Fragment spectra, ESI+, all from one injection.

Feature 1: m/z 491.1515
205.0472 100.0 (C9H10NaO4+)
491.1505 25.4 (C22H28NaO11+ precursor)
266.0757 18.3 (C11H15NaO6+•)
206.0505 8.1
267.0817 6.3
461.1405 1.6
217.0477 1.5
231.0630 1.4
97.0284 1.3
147.0441 1.2
176.0441 1.1
163.0385 1.0
Annotation?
Ion C22H28NaO11+, likely [M+Na]+ of C22H28O11; structure open. RT = 2.1 min.
Chance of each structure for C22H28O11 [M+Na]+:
COc1cc(C(=O)C(CO)Oc2c(OC)cc(C(O)C(O)CO)cc2OC)cc(OC)c1O (in silico) 0.19
not listed 0.81

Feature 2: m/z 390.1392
107.0491 100.0 (C7H7O+)
175.0601 13.7 (C7H11O5+)
149.0234 10.7 (C8H5O3+)
157.0496 10.2 (C7H9O4+)
108.0524 7.2
97.0284 5.5 (C5H5O2+)
125.0233 5.3 (C6H5O3+)
129.0546 5.2 (C6H9O3+)
355.1025 5.1 (C16H19O9+)
203.0547 3.6
167.0340 2.7
221.0650 2.6
141.0546 2.4
161.0598 2.3
69.0339 2.2
71.0858 2.1
99.0440 1.8
120.0806 1.8
101.0598 1.7
139.0387 1.7
81.0337 1.6
87.0442 1.6
What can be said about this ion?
Ion C16H24NO10+, likely [M+NH4]+ of C16H20O10; structure open. RT = 2.0 min.
Chance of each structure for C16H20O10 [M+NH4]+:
O=C(O)CC(=O)OCC1OC(Oc2ccccc2CO)C(O)C(O)C1O (in silico) 0.14
not listed 0.86

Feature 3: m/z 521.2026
131.0491 100.0 (C9H7O+)
163.0754 32.1 (C10H11O2+)
161.0598 19.4 (C10H9O2+)
103.0542 12.7 (C8H7+)
132.0525 8.2
133.0645 5.9 (C9H9O+)
164.0787 3.8
137.0599 3.8
105.0698 3.2
447.3452 2.4
140.0683 2.0
85.0286 1.8
187.0753 1.7
162.0632 1.7
147.0443 1.3
Identity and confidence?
Ion formula C26H33O11+; adduct and structure open. RT = 2.0 min

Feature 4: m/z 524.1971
85.0285 100.0 (C4H5O2+)
140.0681 93.4
145.0495 48.1 (C6H9O4+)
127.0389 33.4 (C6H7O3+)
97.0285 21.4 (C5H5O2+)
129.0544 13.5 (C6H9O3+)
69.0338 12.1 (C4H5O+)
83.0493 11.3 (C5H7O+)
71.0495 11.3 (C4H7O+)
199.0600 10.0 (C9H11O5+)
111.0440 9.5 (C6H7O2+)
133.0498 7.5 (C5H9O4+)
109.0285 7.5 (C6H5O2+)
74.0967 6.2
91.0390 6.2 (C3H7O3+)
141.0715 5.9
163.0605 5.8 (C6H11O5+)
73.0288 5.5 (C3H5O2+)
99.0442 5.1 (C5H7O2+)
61.0289 5.1 (C2H5O2+)
115.0391 4.6 (C5H7O3+)
179.0550 4.1 (C6H11O6+)
Best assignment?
Ion C21H34NO14+, likely [M+NH4]+ of C21H30O14; structure open. RT = 1.9 min

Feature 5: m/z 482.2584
153.1274 100.0 (C10H17O+)
135.1167 57.6 (C10H15+)
115.0390 14.5 (C5H7O3+)
97.0284 10.4 (C5H5O2+)
93.0699 10.2 (C7H9+)
154.1309 10.2
107.0853 10.2 (C8H11+)
109.1011 10.0 (C8H13+)
95.0855 8.7 (C7H11+)
85.0285 8.1 (C4H5O2+)
133.0495 6.5 (C5H9O4+)
136.1202 5.9
415.1346 5.2
73.0287 5.2 (C3H5O2+)
169.1223 4.9 (C10H17O2+)
145.0499 4.3 (C6H9O4+)
69.0338 4.1 (C4H5O+)
87.0442 3.9
127.0391 3.5
137.0597 3.4
170.1257 3.3
57.0340 3.0
Annotation?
Ion C21H40NO11+, likely [M+NH4]+ of C21H36O11; structure open. RT = 2.1 min.
Chance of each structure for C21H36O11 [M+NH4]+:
C=CC1(C)CCC(C(C)(C)OC2OC(COC3OCC(O)(CO)C3O)C(O)C(O)C2O)O1 0.13
CC1(C)C2CCC(O)(COC3OC(COC4OCC(O)(CO)C4O)C(O)C(O)C3O)C1C2 0.04
CC1(C)OC2(C)CCC1CC2OC1OC(COC2OCC(O)(CO)C2O)C(O)C(O)C1O 0.04
Linalool oxide D 3-[apiosyl-(1->6)-glucoside], C=CC1(C)CCC(OC2OC(COC3OCC(O)(CO)C3O)C(O)C(O)C2O)C(C)(C)O1 0.04
not listed 0.75

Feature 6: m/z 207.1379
149.0961 100.0 (C10H13O+)
95.0855 74.3 (C7H11+)
207.1378 62.0 (C13H19O2+ precursor)
123.0804 43.0 (C8H11O+)
147.1168 33.8 (C11H15+)
84.9598 25.3
189.1272 23.6 (C13H17O+)
119.0856 21.7 (C9H11+)
151.0392 21.5
107.0855 20.2 (C8H11+)
149.0599 16.8 (C9H9O2+)
107.0490 16.4 (C7H7O+)
161.1323 15.2 (C12H17+)
105.0697 14.9 (C8H9+)
121.1011 14.8 (C9H13+)
197.0120 14.2
183.0308 12.8
85.0648 12.7 (C5H9O+)
147.0803 12.5 (C10H11O+)
139.0390 12.0
165.1273 11.6 (C11H17O+)
150.0994 11.5
What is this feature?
Ion formula C13H19O2+; adduct and structure open. RT = 1.9 min.
Chance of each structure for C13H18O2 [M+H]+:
4-Oxo-b-ionone, CC(=O)C=CC1=C(C)C(=O)CCC1(C)C 0.08
3,5,5-trimethyl-4-[(E)-3-oxobut-1-enyl]cyclohex-2-en-1-one, CC(=O)C=CC1C(C)=CC(=O)CC1(C)C 0.05
not listed 0.87

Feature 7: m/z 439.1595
183.0650 100.0 (C9H11O4+)
167.0702 86.3 (C9H11O3+)
155.0701 46.2 (C8H11O3+)
123.0439 44.9 (C7H7O2+)
439.1573 42.7 (C21H27O10+ precursor)
137.0597 30.8
151.0388 24.8 (C8H7O3+)
375.1442 18.5 (C20H23O7+)
147.1166 14.9 (C11H15+)
339.1226 14.6 (C20H19O5+)
225.1483 14.3 (C13H21O3+)
201.1490 11.6 (C11H21O3+)
95.0490 11.6 (C6H7O+)
225.0752 10.1 (C11H13O5+)
183.1380 9.8 (C11H19O2+)
107.0491 9.7 (C7H7O+)
81.0700 9.5 (C6H9+)
179.0692 9.3 (C10H11O3+)
203.0695 8.6 (C12H11O3+)
184.0682 8.5
195.0651 7.9 (C10H11O4+)
137.1322 7.9 (C10H17+)
Which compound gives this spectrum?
Ion C21H27O10+, likely [M+H]+ of C21H26O10; structure open. RT = 2.1 min.
Chance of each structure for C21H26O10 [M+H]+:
COc1cc(C(O)C(CO)Oc2c(OC)cc(C(=O)CO)cc2OC)cc(OC)c1O (in silico) 0.19
not listed 0.81

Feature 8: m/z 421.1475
421.1465 100.0 (C21H25O9+ precursor)
192.0780 20.4 (C11H12O3+•)
153.0549 15.7 (C8H9O3+)
137.0599 12.2
161.0602 11.4 (C10H9O2+)
165.0547 10.6 (C9H9O3+)
97.0284 10.2 (C5H5O2+)
115.0389 9.2 (C5H7O3+)
167.0703 8.7 (C9H11O3+)
85.0284 8.1 (C4H5O2+)
177.0546 6.7 (C10H9O3+)
181.0491 6.5 (C9H9O4+)
193.0835 6.4
133.0494 5.7 (C5H9O4+)
69.0338 5.5 (C4H5O+)
371.1107 5.5 (C20H19O7+)
181.0850 5.1 (C10H13O3+)
73.0286 4.7 (C3H5O2+)
225.1110 4.2 (C12H17O4+)
91.0541 2.9 (C7H7+)
151.0389 2.8 (C8H7O3+)
125.0592 2.7 (C7H9O2+)
Which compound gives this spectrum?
Ion formula C21H25O9+; adduct and structure open. RT = 2.1 min

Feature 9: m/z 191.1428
191.1430 100.0 (C13H19O+ precursor)
107.0855 19.6 (C8H11+)
133.1011 18.6 (C10H13+)
173.1325 13.9 (C13H17+)
131.0856 10.6 (C10H11+)
135.0804 9.3 (C9H11O+)
121.1011 8.3 (C9H13+)
69.0338 8.2 (C4H5O+)
83.0492 8.2 (C5H7O+)
167.9771 7.3
119.0855 7.0 (C9H11+)
149.1327 6.6 (C11H17+)
105.0699 5.8 (C8H9+)
149.0960 4.8 (C10H13O+)
147.1166 4.4 (C11H15+)
145.1011 4.2 (C11H13+)
139.9821 4.0
69.0703 3.6 (C5H9+)
133.0648 3.4 (C9H9O+)
91.0543 3.2 (C7H7+)
93.0698 3.0 (C7H9+)
158.1088 2.9 (C12H14+•)
What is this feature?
Ion formula C13H19O+; adduct and structure open. RT = 2.1 min

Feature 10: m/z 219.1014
219.1015 100.0 (C13H15O3+ precursor)
189.0910 78.9 (C12H13O2+)
201.0910 32.8 (C13H13O2+)
174.0676 29.5 (C11H10O2+•)
159.0805 21.4 (C11H11O+)
131.0856 16.7 (C10H11+)
157.0648 12.6 (C11H9O+)
175.0744 12.5 (C11H11O2+)
141.0697 11.2 (C11H9+)
190.0952 10.3
169.0645 10.1 (C12H9O+)
186.0677 8.6 (C12H10O2+•)
129.0699 8.3 (C10H9+)
201.0554 7.1
191.1066 7.0 (C12H15O2+)
158.0719 5.0
192.1016 4.9
107.0490 4.9 (C7H7O+)
98.9754 4.1
160.0839 3.9
177.0542 3.9 (C10H9O3+)
137.0963 3.8 (C9H13O+)
Best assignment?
Ion formula C13H15O3+; adduct and structure open. RT = 2.1 min

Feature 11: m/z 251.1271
233.1171 100.0 (C14H17O3+)
219.1018 92.9 (C13H15O3+)
251.1272 82.0 (C14H19O4+ precursor)
201.0906 61.0 (C13H13O2+)
173.0959 53.6 (C12H13O+)
145.0648 46.4 (C10H9O+)
107.0493 37.8 (C7H7O+)
152.0705 34.1
175.0755 26.1 (C11H11O2+)
234.0760 24.6
206.0800 24.3
181.0865 23.2 (C10H13O3+)
93.0699 22.1 (C7H9+)
189.0921 21.3 (C12H13O2+)
221.1174 20.5 (C13H17O3+)
233.0825 19.8
109.1012 19.4 (C8H13+)
234.1199 19.3
107.0856 18.4 (C8H11+)
151.0630 17.8
205.0851 17.7 (C12H13O3+)
121.0648 17.4 (C8H9O+)
Which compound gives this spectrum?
Formula only (level 4): C14H18O4, [M+H]+. RT = 2.1 min

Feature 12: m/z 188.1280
153.0910 100.0 (C9H13O2+)
107.0855 75.6 (C8H11+)
125.0961 61.6 (C8H13O+)
135.0804 61.0 (C9H11O+)
93.0699 58.1 (C7H9+)
123.0804 37.3 (C8H11O+)
171.1016 29.8 (C9H15O3+)
79.0544 26.6 (C6H7+)
111.0804 24.8 (C7H11O+)
81.0701 16.5 (C6H9+)
95.0855 12.4 (C7H11+)
159.0803 11.9
154.0944 11.8
88.0216 10.7
83.0856 9.4 (C6H11+)
105.0699 8.8 (C8H9+)
97.0648 8.7 (C6H9O+)
91.0542 8.4 (C7H7+)
151.0756 7.9
57.0340 7.8 (C3H5O+)
136.0836 7.7
117.0697 7.7 (C9H9+)
What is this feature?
Ion C9H18NO3+, likely [M+NH4]+ of C9H14O3; structure open. RT = 2.1 min

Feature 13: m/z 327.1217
137.0596 100.0
85.0285 94.6 (C4H5O2+)
309.1105 77.7 (C19H17O4+)
277.0861 60.1 (C18H13O3+)
267.1009 58.9 (C17H15O3+)
327.1240 53.4 (C19H19O5+ precursor)
295.0941 44.7
145.0490 44.5 (C6H9O4+)
175.0753 42.4 (C11H11O2+)
203.0707 40.6 (C12H11O3+)
127.0388 37.5 (C6H7O3+)
294.0903 37.5 (C18H14O4+•)
97.0284 33.1 (C5H5O2+)
83.0857 32.3 (C6H11+)
161.0599 28.8 (C10H9O2+)
109.1013 28.0 (C8H13+)
229.1429 24.4
163.0395 23.1 (C9H7O3+)
235.0758 22.9 (C16H11O2+)
101.0959 20.5
74.0968 18.5
147.0440 18.1 (C9H7O2+)
What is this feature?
Ion formula C19H19O5+; adduct and structure open. RT = 2.1 min.
Chance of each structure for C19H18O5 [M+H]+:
COc1cc(C2Cc3cc(C=CC=O)cc(OC)c3O2)ccc1O 0.23
COc1cc(C=Cc2cc(O)c(OC)cc2C=CC=O)ccc1O (in silico) 0.04
COc1cc(-c2cc(C)c(-c3ccc(O)c(OC)c3)o2)ccc1O 0.03
not listed 0.70

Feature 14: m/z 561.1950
561.1957 100.0 (C26H34NaO12+ precursor)
399.1433 13.4
365.1226 10.3
202.0606 7.8 (C10H11NaO3+•)
351.1082 7.5 (C17H19O8+)
279.1223 4.0 (C15H19O5+)
140.0679 3.8
175.0361 3.7 (C8H8NaO3+)
219.0639 2.9
381.1177 2.7
319.1210 2.3
185.0435 2.2 (C8H9O5+)
400.1485 2.0
167.0714 2.0
368.9182 1.8
132.9928 1.7
100.1349 1.6
97.9685 1.6
81.8902 1.6
68.8994 1.5
Annotation?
Ion C26H34NaO12+, likely [M+Na]+ of C26H34O12; structure open. RT = 2.0 min.
Chance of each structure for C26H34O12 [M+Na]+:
Citrusin A, COc1cc(C=CCO)ccc1OC(CO)C(O)c1ccc(OC2OC(CO)C(O)C(O)C2O)c(OC)c1 0.45
COc1cc(C(O)C(COC2OC(CO)C(O)C(O)C2O)Oc2ccc(C=CCO)cc2OC)ccc1O 0.04
COc1ccc(C=CCO)cc1OC(CO)C(O)c1ccc(OC2OC(CO)C(O)C(O)C2O)c(OC)c1 0.03
not listed 0.48

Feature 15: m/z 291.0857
139.0388 100.0 (C7H7O3+)
123.0439 52.6 (C7H7O2+)
147.0439 18.1 (C9H7O2+)
165.0546 16.9 (C9H9O3+)
207.0651 8.7 (C11H11O4+)
140.0422 7.8
124.0473 4.7
291.0862 4.5 (C15H15O6+ precursor)
161.0597 4.4 (C10H9O2+)
179.0701 3.3 (C10H11O3+)
151.0389 2.6 (C8H7O3+)
119.0491 2.2 (C8H7O+)
166.0580 2.0
163.0389 1.9 (C9H7O3+)
95.0491 1.9 (C6H7O+)
148.0473 1.8
169.0496 1.8 (C8H9O4+)
249.0752 1.3
273.0755 1.3
189.0543 1.2 (C11H9O3+)
208.0684 1.2
181.0494 1.1 (C9H9O4+)
What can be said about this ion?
Level 2: epicatechin | C15H14O6 | [M+H]+ | Oc1cc(O)c2c(c1)OC(c1ccc(O)c(O)c1)C(O)C2 The isomer 3`,4,4`,5,7-Pentahydroxyflavan (Oc1cc(O)c2c(c1)OC(c1ccc(O)c(O)c1)CC2O) fits about as well. RT = 2.0 min

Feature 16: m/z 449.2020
213.1119 100.0 (C11H17O4+)
167.0702 97.6 (C9H11O3+)
163.0753 57.6 (C10H11O2+)
195.1014 53.6 (C11H15O3+)
287.1482 22.2 (C14H23O6+)
107.0491 18.9 (C7H7O+)
135.0803 13.7 (C9H11O+)
214.1151 13.1
211.0968 12.0 (C11H15O4+)
168.0737 11.0
85.0286 6.1 (C4H5O2+)
196.1042 5.6
164.0789 4.9
193.0860 4.8 (C11H13O3+)
137.0595 4.4
447.3459 4.4
121.0645 3.3
288.1508 1.9
97.0285 1.9
117.0700 1.9
181.0856 1.7
153.0175 1.7
What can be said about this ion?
Ion C20H33O11+, likely [M+H]+ of C20H32O11; structure open. RT = 2.0 min.
Chance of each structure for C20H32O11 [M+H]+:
COc1cc(CCCO)cc(OC)c1OC(CO)COC1OC(CO)C(O)C(O)C1O (in silico) 0.08
COc1cc(OC(CO)COC2OC(CO)C(O)C(O)C2O)c(OC)cc1CCCO 0.04
not listed 0.88

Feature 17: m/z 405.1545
167.0703 100.0 (C9H11O3+)
203.0700 11.4 (C12H11O3+)
168.0737 10.9
107.0491 10.5 (C7H7O+)
161.0598 8.3 (C10H9O2+)
339.1228 7.0 (C20H19O5+)
175.0750 6.2 (C11H11O2+)
191.0699 5.7 (C11H11O3+)
153.0545 5.0 (C8H9O3+)
315.1225 4.8 (C18H19O5+)
295.0959 4.4 (C18H15O4+)
209.1172 3.5
221.0802 3.5
375.1444 3.4
137.0595 3.4
327.1215 2.9
324.0990 2.9
233.0815 2.7
283.0949 2.6
297.1115 2.5
307.0938 2.4
123.0439 2.4
What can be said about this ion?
Ion formula C21H25O8+; adduct and structure open. RT = 2.1 min

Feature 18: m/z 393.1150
393.1157 100.0 (C17H22NaO9+ precursor)
185.0422 13.8 (C6H10NaO5+)
137.0597 10.7
149.0234 10.1 (C8H5O3+)
231.0625 9.8 (C11H12NaO4+)
150.0267 4.6
151.0391 2.4 (C8H7O3+)
147.0443 2.2 (C9H7O2+)
177.0546 2.1 (C10H9O3+)
153.0543 2.0 (C8H9O3+)
167.0698 1.8 (C9H11O3+)
123.0433 1.6 (C7H7O2+)
140.0687 1.6
209.0797 1.6
232.0665 1.5
213.1113 1.5 (C11H17O4+)
57.0703 1.4 (C4H9+)
107.0488 1.4 (C7H7O+)
231.0258 1.4 (C10H8NaO5+)
197.0814 1.4 (C10H13O4+)
85.0279 1.4 (C4H5O2+)
230.0552 1.3
Best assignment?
Ion C17H22NaO9+, likely [M+Na]+ of C17H22O9; structure open. RT = 2.0 min

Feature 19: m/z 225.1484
123.0804 100.0 (C8H11O+)
207.1378 89.4 (C13H19O2+)
149.0961 76.5 (C10H13O+)
119.0856 66.9 (C9H11+)
147.1167 66.9 (C11H15+)
99.0441 65.6 (C5H7O2+)
121.1012 65.6 (C9H13+)
81.0701 52.3 (C6H9+)
107.0855 51.6 (C8H11+)
161.1323 50.3 (C12H17+)
165.1273 49.5 (C11H17O+)
95.0855 47.7 (C7H11+)
71.0494 47.3 (C4H7O+)
93.0700 46.1 (C7H9+)
165.0546 44.0
105.0697 40.1 (C8H9+)
95.0492 38.5 (C6H7O+)
225.1479 36.0 (C13H21O3+ precursor)
161.0962 35.1 (C11H13O+)
143.1066 34.3 (C8H15O2+)
109.0648 32.0 (C7H9O+)
139.0754 30.4 (C8H11O2+)
What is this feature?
Ion formula C13H21O3+; adduct and structure open. RT = 2.1 min

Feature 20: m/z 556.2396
137.0596 100.0
187.0753 71.8 (C12H11O2+)
341.1383 68.5
323.1273 40.6
217.0860 34.0 (C13H13O3+)
175.0753 32.5 (C11H11O2+)
189.0908 29.1 (C12H13O2+)
131.0490 23.7 (C9H7O+)
291.1008 23.7 (C19H15O3+)
311.1266 22.6
342.1418 14.5
279.0999 11.1 (C18H15O3+)
188.0788 9.4
163.0752 8.9 (C10H11O2+)
263.1061 8.9 (C18H15O2+)
138.0631 8.2
157.0646 7.8 (C11H9O+)
85.0284 7.4 (C4H5O2+)
324.1303 7.3
292.1049 6.1
312.1288 4.8
296.1035 4.4
Best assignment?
COc1cc(C(O)C2COC(c3ccc(OC4OC(CO)C(O)C(O)C4O)c(OC)c3)C2CO)ccc1O or a close isomer (C26H34O12, [M+NH4]+). RT = 2.0 min.
Chance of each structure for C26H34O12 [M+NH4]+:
olivil 4-O-glucopyranoside, COc1cc(CC2(O)COC(c3ccc(OC4OC(CO)C(O)C(O)C4O)c(OC)c3)C2CO)ccc1O 0.08
COc1cc(C(O)C2COC(c3ccc(OC4OC(CO)C(O)C(O)C4O)c(OC)c3)C2CO)ccc1O 0.08
Olivil 4'-O-glucoside, COc1cc(C2OCC(O)(Cc3ccc(OC4OC(CO)C(O)C(O)C4O)c(OC)c3)C2CO)ccc1O 0.06
COc1cc2c(cc1O)CC(O)(CO)C(CO)C2c1ccc(OC2OC(CO)C(O)C(O)C2O)c(OC)c1 0.05
Tanegoside (Not validated), COc1cc(C2OCC(C(OC3OC(CO)C(O)C(O)C3O)c3ccc(O)c(OC)c3)C2CO)ccc1O 0.04
not listed 0.69

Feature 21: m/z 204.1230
123.0804 100.0 (C8H11O+)
187.0964 75.1 (C9H15O4+)
141.0909 37.0 (C8H13O2+)
169.0859 29.3 (C9H13O3+)
151.0753 27.3 (C9H11O2+)
95.0855 21.0 (C7H11+)
81.0700 18.1 (C6H9+)
188.0998 8.9
124.0837 8.8
79.0544 7.6 (C6H7+)
105.0699 7.4 (C8H9+)
142.0944 4.0
170.0891 3.4
101.0233 2.6
111.0803 2.6
152.0785 2.4
126.0548 2.0
82.0734 1.6
133.0647 1.6
127.0753 1.4
85.0284 1.4
107.0852 1.4
Which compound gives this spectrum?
Ion formula C9H18NO4+; adduct and structure open. RT = 2.0 min

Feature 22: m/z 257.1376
137.0596 100.0
133.0647 67.7 (C9H9O+)
165.0910 35.5 (C10H13O2+)
105.0699 15.2 (C8H9+)
138.0630 8.4
163.0754 7.1 (C10H11O2+)
57.0340 6.5 (C3H5O+)
134.0681 6.4
183.1015 5.7 (C10H15O3+)
175.0756 5.1 (C11H11O2+)
166.0943 4.1
221.1175 3.6
75.0443 3.6
203.1066 3.0
99.0440 3.0
181.0858 2.8
257.1382 2.2 (C13H21O5+ precursor)
107.0493 2.1
109.0647 2.1
91.0541 1.9
177.0906 1.9
137.0948 1.9
Identity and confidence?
Ion C13H21O5+, likely [M+H]+ of C13H20O5; structure open. RT = 2.0 min.
Chance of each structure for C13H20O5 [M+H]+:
2-[4-(3-Hydroxypropyl)-2-methoxyphenoxy]-1,3-propanediol, COc1cc(CCCO)ccc1OC(CO)CO 0.18
not listed 0.82

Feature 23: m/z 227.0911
91.0542 100.0 (C7H7+)
155.0703 61.0 (C8H11O3+)
181.0494 59.5 (C9H9O4+)
73.0287 31.3 (C3H5O2+)
167.0704 27.5 (C9H11O3+)
227.0899 26.8 (C11H15O5+ precursor)
140.0468 25.3 (C7H8O3+•)
209.0809 23.9 (C11H13O4+)
107.0492 23.2 (C7H7O+)
203.0225 16.4
185.0121 15.0
177.0549 11.9 (C10H9O3+)
183.0311 11.7
123.0438 10.6 (C7H7O2+)
149.0596 9.4 (C9H9O2+)
71.0495 8.3 (C4H7O+)
95.0854 7.9 (C7H11+)
123.0803 7.8 (C8H11O+)
93.0697 7.7 (C7H9+)
107.0855 7.2 (C8H11+)
98.9753 7.2
99.0439 7.1 (C5H7O2+)
What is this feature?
Ion C11H15O5+, likely [M+H]+ of C11H14O5; structure open. Class: Organooxygen compounds. RT = 2.0 min.
Chance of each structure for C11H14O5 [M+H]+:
COc1cc(C(=O)CCO)cc(OC)c1O 0.12
3-hydroxy-1-(2-hydroxy-4,5-dimethoxyphenyl)propan-1-one, COc1cc(O)c(C(=O)CCO)cc1OC 0.05
not listed 0.83

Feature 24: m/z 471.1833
471.1833 100.0 (C20H32NaO11+ precursor)
234.0862 24.5 (C11H15NaO4+•)
259.0783 6.2 (C9H16NaO7+)
185.0420 4.8 (C6H10NaO5+)
235.0912 4.3
441.1727 4.3 (C19H30NaO10+)
113.0208 3.8 (C3H6NaO3+)
277.1040 2.6 (C13H18NaO5+)
203.0524 2.5 (C6H12NaO6+)
219.0630 2.5 (C10H12NaO4+)
201.0367 2.2 (C6H10NaO6+)
95.0103 2.1 (C3H4NaO2+)
112.0131 1.6
440.1659 1.6
84.0183 1.1
96.0181 1.0
442.1745 1.0
189.0521 0.9
260.0819 0.8
309.1281 0.8
126.0287 0.8
157.0472 0.8
Which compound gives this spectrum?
Ion C20H32NaO11+, likely [M+Na]+ of C20H32O11; structure open. RT = 2.0 min.
Chance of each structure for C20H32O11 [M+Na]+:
COc1cc(CCCO)cc(OC)c1OC(CO)COC1OC(CO)C(O)C(O)C1O (in silico) 0.19
COc1cc(OC(CO)COC2OC(CO)C(O)C(O)C2O)c(OC)cc1CCCO 0.13
not listed 0.68

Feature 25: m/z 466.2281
213.1121 100.0 (C11H17O4+)
167.0703 67.0 (C9H11O3+)
287.1483 41.9 (C14H23O6+)
163.0754 41.0 (C10H11O2+)
195.1015 37.7 (C11H15O3+)
214.1155 11.5
107.0491 10.6 (C7H7O+)
211.0965 10.4 (C11H15O4+)
135.0804 7.2 (C9H11O+)
288.1517 7.0
168.0737 6.3
153.0183 5.6 (C7H5O4+)
196.1049 5.0
164.0786 4.5
193.0858 3.3
139.0389 3.2
137.0595 2.5
181.0858 2.3
447.3471 2.3
212.1013 1.9
85.0285 1.5
180.0780 1.1
What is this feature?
Ion C20H36NO11+, likely [M+NH4]+ of C20H32O11; structure open. RT = 2.0 min.
Chance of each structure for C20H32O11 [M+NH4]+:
COc1cc(CCCO)cc(OC)c1OC(CO)COC1OC(CO)C(O)C(O)C1O (in silico) 0.14
COc1cc(OC(CO)COC2OC(CO)C(O)C(O)C2O)c(OC)cc1CCCO 0.06
not listed 0.80

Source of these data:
Species: Mus musculus
Instrument: Q Exactive
Study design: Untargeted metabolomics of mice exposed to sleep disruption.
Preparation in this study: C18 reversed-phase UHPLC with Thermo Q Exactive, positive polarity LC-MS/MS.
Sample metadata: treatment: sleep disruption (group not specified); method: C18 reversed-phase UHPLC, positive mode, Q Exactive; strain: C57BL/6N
Title: ONR MouseStudy
